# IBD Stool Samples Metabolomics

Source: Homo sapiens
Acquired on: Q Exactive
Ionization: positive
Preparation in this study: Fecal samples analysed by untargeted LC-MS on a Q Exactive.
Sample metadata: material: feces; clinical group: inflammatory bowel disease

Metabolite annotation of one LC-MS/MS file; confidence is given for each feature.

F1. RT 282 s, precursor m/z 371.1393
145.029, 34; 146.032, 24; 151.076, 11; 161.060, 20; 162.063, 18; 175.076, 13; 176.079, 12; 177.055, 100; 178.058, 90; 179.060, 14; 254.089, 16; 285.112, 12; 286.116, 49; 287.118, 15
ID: No confident match or formula.

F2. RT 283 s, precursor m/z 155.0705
67.055, 9 = C5H7+ (C3H4O3 lost); 71.050, 8 = C4H7O+ (C4H4O2 lost); 95.049, 100 = C6H7O+ (C2H4O2 lost); 96.053, 5; 97.065, 12 = C6H9O+ (C2H2O2 lost); 112.052, 5; 125.060, 9 = C7H9O2+ (CH2O lost); 127.076, 24 = C7H11O2+ (CO lost); 155.071, 38 = C8H11O3+ (precursor)
ID: Composition C8H11O3+; not identified further.

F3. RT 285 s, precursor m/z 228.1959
55.055, 15 = C4H7+; 67.055, 20 = C5H7+; 69.070, 18 = C5H9+; 81.070, 31 = C6H9+; 83.086, 32 = C6H11+; 95.086, 75 = C7H11+; 97.101, 22 = C7H13+; 100.112, 100 = C6H14N+; 109.101, 50 = C8H13+; 119.086, 14 = C9H11+; 133.102, 16 = C10H13+ (C3H13NO2 lost); 175.149, 52 = C13H19+ (2 H2O + NH3 lost); 209.165, 23; 228.196, 15 = C13H26NO2+ (precursor)
ID: Composition C13H26NO2+; not identified further.

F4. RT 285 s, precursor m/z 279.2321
67.055, 52 = C5H7+; 71.086, 27 = C5H11+; 81.070, 80 = C6H9+; 85.101, 33 = C6H13+; 95.086, 77 = C7H11+; 99.081, 24 = C6H11O+; 107.086, 18 = C8H11+; 109.102, 43 = C8H13+; 113.096, 27 = C7H13O+; 123.117, 21 = C9H15+; 133.102, 22 = C10H13+; 137.133, 18 = C10H17+; 147.117, 24 = C11H15+; 279.232, 100 = C18H31O2+ (precursor)
ID: Composition C18H31O2+; not identified further.

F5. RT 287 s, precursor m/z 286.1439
69.070, 4 = C5H9+; 112.076, 6 = C6H10NO+; 135.045, 18 = C8H7O2+; 173.060, 5 = C11H9O2+; 201.055, 100 = C12H9O3+ (C5H11N lost); 202.059, 12; 286.144, 69 = C17H20NO3+ (precursor)
ID: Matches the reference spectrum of Piperine. Formula C17H19NO3, ion [M+H]+, structure O=C(C=CC=Cc1ccc2c(c1)OCO2)N1CCCCC1.

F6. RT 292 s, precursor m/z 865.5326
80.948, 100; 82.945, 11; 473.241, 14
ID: No annotation.

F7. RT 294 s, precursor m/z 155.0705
67.055, 10 = C5H7+ (C3H4O3 lost); 71.050, 8 = C4H7O+ (C4H4O2 lost); 81.034, 4 = C5H5O+ (C3H6O2 lost); 95.049, 100 = C6H7O+ (C2H4O2 lost); 96.053, 5; 97.065, 14 = C6H9O+ (C2H2O2 lost); 123.044, 5 = C7H7O2+ (CH4O lost); 125.060, 10 = C7H9O2+ (CH2O lost); 127.076, 22 = C7H11O2+ (CO lost); 155.071, 37 = C8H11O3+ (precursor)
ID: Composition C8H11O3+; not identified further.

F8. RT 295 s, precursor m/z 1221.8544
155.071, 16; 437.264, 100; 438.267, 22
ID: Unknown.

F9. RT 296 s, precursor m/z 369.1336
137.060, 4 = C8H9O2+; 145.029, 28 = C9H5O2+; 151.039, 6 = C8H7O3+; 151.076, 11 = C9H11O2+; 161.060, 20 = C10H9O2+; 175.076, 13 = C11H11O2+; 177.055, 100 = C10H9O3+; 178.058, 10; 219.066, 5 = C12H11O4+; 245.081, 8 = C14H13O4+; 253.086, 16 = C16H13O3+; 285.112, 34 = C17H17O4+ (C4H4O2 lost); 286.116, 6; 369.133, 5 = C21H21O6+ (precursor)
ID: curcumin, C21H20O6, [M+H]+, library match (level 2). SMILES COc1cc(C=CC(=O)CC(=O)C=Cc2ccc(O)c(OC)c2)ccc1O Ambiguous: COc1cc(C=CC(=O)C=C(O)C=Cc2ccc(O)c(OC)c2)ccc1O fits too.

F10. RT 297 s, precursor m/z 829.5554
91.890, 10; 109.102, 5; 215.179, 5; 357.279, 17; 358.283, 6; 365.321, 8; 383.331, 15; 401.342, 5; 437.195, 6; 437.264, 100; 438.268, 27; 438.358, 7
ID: No annotation.

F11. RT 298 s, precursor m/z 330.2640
67.055, 95 = C5H7+; 69.070, 44 = C5H9+; 81.070, 100 = C6H9+; 83.086, 39 = C6H11+; 93.070, 60 = C7H9+; 95.086, 84 = C7H11+; 107.086, 41 = C8H11+; 109.101, 69 = C8H13+; 121.102, 59 = C9H13+; 139.112, 39 = C9H15O+; 155.107, 61 = C9H15O2+; 173.118, 77 = C9H17O3+; 277.216, 72 = C18H29O2+ (2 H2O + NH3 lost); 295.227, 46 = C18H31O3+ (H2O + NH3 lost)
ID: Composition C18H36NO4+; not identified further.

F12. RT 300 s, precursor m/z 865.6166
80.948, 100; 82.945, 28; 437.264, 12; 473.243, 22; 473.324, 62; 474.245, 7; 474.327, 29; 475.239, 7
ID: Unknown.

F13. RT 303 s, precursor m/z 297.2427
67.055, 44 = C5H7+; 69.070, 79 = C5H9+; 81.070, 96 = C6H9+; 83.086, 47 = C6H11+; 93.070, 45 = C7H9+; 95.086, 92 = C7H11+; 97.101, 41 = C7H13+; 109.101, 43 = C8H13+; 121.102, 74 = C9H13+; 123.117, 33 = C9H15+; 135.117, 34 = C10H15+; 139.112, 49 = C9H15O+; 261.222, 30 = C18H29O+ (2 H2O lost); 279.232, 100 = C18H31O2+ (H2O lost)
ID: Composition C18H33O3+; not identified further.

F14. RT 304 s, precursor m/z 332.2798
67.055, 13 = C5H7+; 69.070, 18 = C5H9+; 81.070, 38 = C6H9+; 95.086, 31 = C7H11+; 109.101, 18 = C8H13+; 121.102, 40 = C9H13+; 139.112, 47 = C9H15O+; 149.060, 13; 185.118, 15; 201.149, 50 = C11H21O3+; 203.129, 51 = C10H19O4+; 279.232, 100 = C18H31O2+ (2 H2O + NH3 lost); 280.236, 23; 297.243, 18 = C18H33O3+ (H2O + NH3 lost)
ID: Likely formula C18H34O4 ([M+NH4]+, ion C18H38NO4+).
Structure candidates for C18H34O4 [M+NH4]+, most likely first: CCCCCCC(O)CC(=O)CCCCCCCCC(=O)O (in silico) (5%); 8-hydroxy-8-(3-octyloxiran-2-yl)octanoic acid, CCCCCCCCC1OC1C(O)CCCCCCC(=O)O (3%); none of these (92%)

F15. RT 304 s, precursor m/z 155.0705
67.055, 10 = C5H7+ (C3H4O3 lost); 71.050, 7 = C4H7O+ (C4H4O2 lost); 81.034, 4 = C5H5O+ (C3H6O2 lost); 95.049, 100 = C6H7O+ (C2H4O2 lost); 96.053, 6; 97.065, 12 = C6H9O+ (C2H2O2 lost); 112.052, 4; 113.108, 4; 125.060, 9 = C7H9O2+ (CH2O lost); 127.076, 25 = C7H11O2+ (CO lost); 155.071, 39 = C8H11O3+ (precursor)
ID: Composition C8H11O3+; not identified further.

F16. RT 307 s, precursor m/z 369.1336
137.060, 6 = C8H9O2+; 145.029, 29 = C9H5O2+; 151.039, 6 = C8H7O3+; 151.076, 9 = C9H11O2+; 161.060, 23 = C10H9O2+; 175.076, 16 = C11H11O2+; 177.055, 100 = C10H9O3+; 178.058, 11; 219.065, 5 = C12H11O4+; 245.081, 6 = C14H13O4+; 253.086, 13 = C16H13O3+; 285.112, 36 = C17H17O4+ (C4H4O2 lost); 286.116, 8; 369.133, 5 = C21H21O6+ (precursor)
ID: C21H20O6, seen as [M+H]+. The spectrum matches curcumin, COc1cc(C=CC(=O)CC(=O)C=Cc2ccc(O)c(OC)c2)ccc1O (MSI level 2). The isomer COc1cc(C=CC(=O)C=C(O)C=Cc2ccc(O)c(OC)c2)ccc1O fits about as well.

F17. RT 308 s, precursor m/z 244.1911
67.055, 8 = C5H7+; 81.070, 13 = C6H9+; 83.086, 10 = C6H11+; 86.097, 18 = C5H12N+; 91.890, 9; 95.086, 17 = C7H11+; 121.102, 13 = C9H13+; 163.148, 14 = C12H19+ (CH7NO3 lost); 165.091, 24; 169.086, 14; 180.175, 24 = C12H22N+ (CH2O2 + H2O lost); 208.170, 8 = C13H22NO+ (2 H2O lost); 226.180, 100 = C13H24NO2+ (H2O lost); 227.183, 18
ID: Likely formula C13H25NO3 ([M+H]+, ion C13H26NO3+).
Structure candidates for C13H25NO3 [M+H]+, most likely first: 12-formamidododecanoic acid, O=CNCCCCCCCCCCCC(=O)O (20%); N-Undecanoylglycine, CCCCCCCCCCC(=O)NCC(=O)O (10%); none of these (70%)

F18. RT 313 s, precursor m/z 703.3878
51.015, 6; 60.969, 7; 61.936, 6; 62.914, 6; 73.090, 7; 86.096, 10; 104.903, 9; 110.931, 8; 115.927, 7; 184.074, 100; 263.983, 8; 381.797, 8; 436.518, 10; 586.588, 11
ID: Unknown.

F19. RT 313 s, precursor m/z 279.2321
67.055, 60 = C5H7+; 69.070, 20 = C5H9+; 80.948, 29; 81.070, 100 = C6H9+; 83.086, 14 = C6H11+; 95.086, 94 = C7H11+; 107.086, 14 = C8H11+; 109.102, 31 = C8H13+; 121.102, 16 = C9H13+; 123.117, 18 = C9H15+; 149.024, 65; 173.133, 18; 219.057, 18; 279.232, 26 = C18H31O2+ (precursor)
ID: Composition C18H31O2+; not identified further.

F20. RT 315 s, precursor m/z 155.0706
67.055, 8 = C5H7+ (C3H4O3 lost); 71.049, 7 = C4H7O+ (C4H4O2 lost); 81.034, 5 = C5H5O+ (C3H6O2 lost); 95.049, 100 = C6H7O+ (C2H4O2 lost); 95.086, 5; 96.053, 7; 97.065, 16 = C6H9O+ (C2H2O2 lost); 98.984, 5; 113.107, 12; 113.964, 7; 114.055, 6; 125.060, 9 = C7H9O2+ (CH2O lost); 127.076, 21 = C7H11O2+ (CO lost); 155.070, 40 = C8H11O3+ (precursor)
ID: Composition C8H11O3+; not identified further.

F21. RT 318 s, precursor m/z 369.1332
67.055, 7; 95.086, 6; 121.102, 7; 145.029, 30 = C9H5O2+; 151.076, 11 = C9H11O2+; 161.060, 20 = C10H9O2+; 175.076, 11 = C11H11O2+; 177.055, 100 = C10H9O3+; 178.058, 13; 245.081, 7 = C14H13O4+; 253.087, 14 = C16H13O3+; 285.113, 37 = C17H17O4+ (C4H4O2 lost); 286.116, 13; 309.152, 13
ID: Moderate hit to curcumin, COc1cc(C=CC(=O)CC(=O)C=Cc2ccc(O)c(OC)c2)ccc1O; C21H20O6 as [M+H]+. The formula is firmer than the structure. Ambiguous: COc1cc(C=CC(=O)C=C(O)C=Cc2ccc(O)c(OC)c2)ccc1O fits too.

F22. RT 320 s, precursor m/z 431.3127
60.045, 15 = C2H6NO+; 89.060, 11; 90.977, 30; 106.050, 52 = C3H8NO3+; 116.034, 12 = C4H6NO3+; 119.086, 20 = C9H11+; 135.081, 9 = C9H11O+; 145.061, 100 = C5H9N2O3+; 158.964, 20; 226.951, 14; 280.264, 18 = C18H34NO+; 298.274, 19 = C18H36NO2+; 326.270, 29 = C19H36NO3+; 413.302, 21 = C22H41N2O5+ (H2O lost)
ID: Likely formula C22H42N2O6 ([M+H]+, ion C22H43N2O6+).
Structure candidates for C22H42N2O6 [M+H]+, most likely first: N-3-hydroxy-13-methyl-hexadecanoyl glycyl-serine, CC(C)CCCCCCCCCCCC(O)CC(=O)NCC(=O)NC(CO)C(=O)O (30%); CCCCCCCCCCCCCCC(O)CC(=O)NCC(=O)NC(CO)C(=O)O (in silico) (3%); CCCC(C)CCCCCCCCCC(O)CC(=O)NCC(=O)NC(CO)C(=O)O (3%); none of these (64%)

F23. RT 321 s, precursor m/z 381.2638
69.070, 19 = C5H9+; 81.070, 21 = C6H9+; 95.086, 15 = C7H11+; 107.050, 35 = C7H7O+; 133.065, 35 = C9H9O+; 145.065, 24 = C10H9O+; 147.081, 28 = C10H11O+; 151.039, 100 = C8H7O3+; 155.070, 39 = C8H11O3+; 159.081, 17 = C11H11O+; 161.060, 14 = C10H9O2+; 327.232, 17 = C22H31O2+ (3 H2O lost); 345.243, 52 = C22H33O3+ (2 H2O lost); 346.247, 17
ID: Likely formula C22H36O5 ([M+H]+, ion C22H37O5+).
Structure candidates for C22H36O5 [M+H]+, most likely first: 2-(8,9-dihydroxypentadecyl)-6-hydroxybenzoic acid, CCCCCCC(O)C(O)CCCCCCCc1cccc(O)c1C(=O)O (in silico) (12%); none of these (88%)

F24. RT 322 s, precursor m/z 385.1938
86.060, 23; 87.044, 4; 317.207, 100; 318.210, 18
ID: Unassigned.

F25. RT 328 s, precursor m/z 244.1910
81.070, 14 = C6H9+; 83.086, 11 = C6H11+; 86.097, 26 = C5H12N+; 95.086, 17 = C7H11+; 97.065, 9 = C6H9O+; 107.086, 8 = C8H11+; 107.967, 15; 109.101, 10 = C8H13+; 163.148, 17 = C12H19+ (CH7NO3 lost); 169.086, 11; 180.175, 33 = C12H22N+ (CH2O2 + H2O lost); 208.170, 19 = C13H22NO+ (2 H2O lost); 226.180, 100 = C13H24NO2+ (H2O lost); 227.184, 21
ID: Likely formula C13H25NO3 ([M+H]+, ion C13H26NO3+).

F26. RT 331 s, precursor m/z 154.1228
67.055, 2 = C5H7+ (C4H9NO lost); 71.049, 2 = C4H7O+ (C5H9N lost); 72.937, 2; 95.049, 20 = C6H7O+ (C3H9N lost); 95.086, 5 = C7H11+ (C2H5NO lost); 97.065, 3 = C6H9O+ (C3H7N lost); 109.101, 2 = C8H13+ (CH3NO lost); 113.107, 2; 113.964, 3; 114.055, 2; 125.060, 1; 127.076, 5; 137.097, 1 = C9H13O+ (NH3 lost); 154.123, 100 = C9H16NO+ (precursor)
ID: Composition C9H16NO+; not identified further.

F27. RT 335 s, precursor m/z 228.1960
55.055, 22 = C4H7+; 67.055, 33 = C5H7+; 69.070, 20 = C5H9+; 81.070, 44 = C6H9+; 83.086, 55 = C6H11+; 95.086, 100 = C7H11+; 97.101, 30 = C7H13+; 100.112, 91 = C6H14N+; 109.101, 63 = C8H13+; 119.086, 17 = C9H11+; 133.102, 22 = C10H13+ (C3H13NO2 lost); 163.965, 17; 175.149, 57 = C13H19+ (2 H2O + NH3 lost); 193.160, 30 = C13H21O+ (H2O + NH3 lost)
ID: Composition C13H26NO2+; not identified further.

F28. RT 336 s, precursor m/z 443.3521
57.070, 10 = C4H9+; 69.070, 10 = C5H9+; 81.070, 12 = C6H9+; 83.086, 9 = C6H11+; 95.086, 14 = C7H11+; 100.076, 6; 109.101, 7 = C8H13+; 119.086, 6 = C9H11+; 123.117, 5 = C9H15+; 165.091, 100 = C10H13O2+; 166.095, 12; 167.071, 7 = C9H11O3+; 191.107, 6 = C12H15O2+; 199.074, 9
ID: Composition C29H47O3+; not identified further.
Structure candidates, most likely first: 13'-carboxy-alpha-tocopherol, Cc1c(C)c2c(c(C)c1O)CCC(C)(CCCC(C)CCCC(C)CCCC(C)C(=O)O)O2 as [M+H-H2O]+ (14%); CC(C)=CCCC(C)=CCCC(C)=CCCC(C)(O)CCc1c(C)c(O)c(C)c(C)c1O as [M+H]+ (13%); none of these (73%)

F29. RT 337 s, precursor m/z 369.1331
81.070, 9; 95.085, 8 = C7H11+; 107.086, 5; 109.101, 8; 137.060, 7 = C8H9O2+; 145.029, 27 = C9H5O2+; 151.076, 12 = C9H11O2+; 161.060, 17 = C10H9O2+; 175.076, 8 = C11H11O2+; 177.055, 100 = C10H9O3+; 178.058, 14; 253.086, 13 = C16H13O3+; 285.113, 38 = C17H17O4+ (C4H4O2 lost); 286.116, 7
ID: Level 3: C21H20O6 | [M+H]+ | curcumin or isomer | O(C)c1cc(C=CC(=O)CC(=O)C=Cc2ccc(O)c(OC)c2)ccc1O Could also be COc1cc(C=CC(=O)C=C(O)C=Cc2ccc(O)c(OC)c2)ccc1O.

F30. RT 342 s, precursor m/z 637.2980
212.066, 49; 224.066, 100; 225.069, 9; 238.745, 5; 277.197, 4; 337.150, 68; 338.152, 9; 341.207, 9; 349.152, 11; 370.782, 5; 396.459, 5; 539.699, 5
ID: Unknown.

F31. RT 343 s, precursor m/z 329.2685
55.055, 28 = C4H7+; 67.055, 12 = C5H7+; 69.070, 24 = C5H9+; 81.070, 19 = C6H9+; 93.070, 10 = C7H9+; 95.086, 24 = C7H11+; 97.101, 100 = C7H13+; 107.086, 12 = C8H11+; 121.101, 23 = C9H13+; 123.117, 10 = C9H15+; 129.128, 20 = C8H17O+; 139.112, 23 = C9H15O+; 279.232, 31 = C18H31O2+ (CH6O2 lost); 280.236, 12
ID: Likely formula C19H36O4 ([M+H]+, ion C19H37O4+).

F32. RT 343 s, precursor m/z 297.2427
62.060, 94; 67.055, 60 = C5H7+; 69.070, 39 = C5H9+; 71.086, 32 = C5H11+; 81.070, 100 = C6H9+; 93.070, 31 = C7H9+; 95.086, 93 = C7H11+; 97.101, 32 = C7H13+; 99.081, 28 = C6H11O+; 109.101, 65 = C8H13+; 121.102, 39 = C9H13+; 147.117, 28 = C11H15+; 261.222, 31 = C18H29O+ (2 H2O lost); 279.232, 84 = C18H31O2+ (H2O lost)
ID: Composition C18H33O3+; not identified further.

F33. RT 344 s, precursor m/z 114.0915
55.055, 10 = C4H7+ (C2H5NO lost); 58.066, 16 = C3H8N+ (C3H4O lost); 68.050, 6 = C4H6N+ (C2H6O lost); 69.070, 7 = C5H9+ (CH3NO lost); 70.065, 43 = C4H8N+ (C2H4O lost); 71.029, 25; 72.081, 72 = C4H10N+ (C2H2O lost); 79.054, 7 = C6H7+ (H2O + NH3 lost); 80.035, 6; 86.084, 7; 96.081, 30 = C6H10N+ (H2O lost); 97.065, 6 = C6H9O+ (NH3 lost); 98.097, 13; 114.092, 100 = C6H12NO+ (precursor)
ID: Composition C6H12NO+; not identified further.
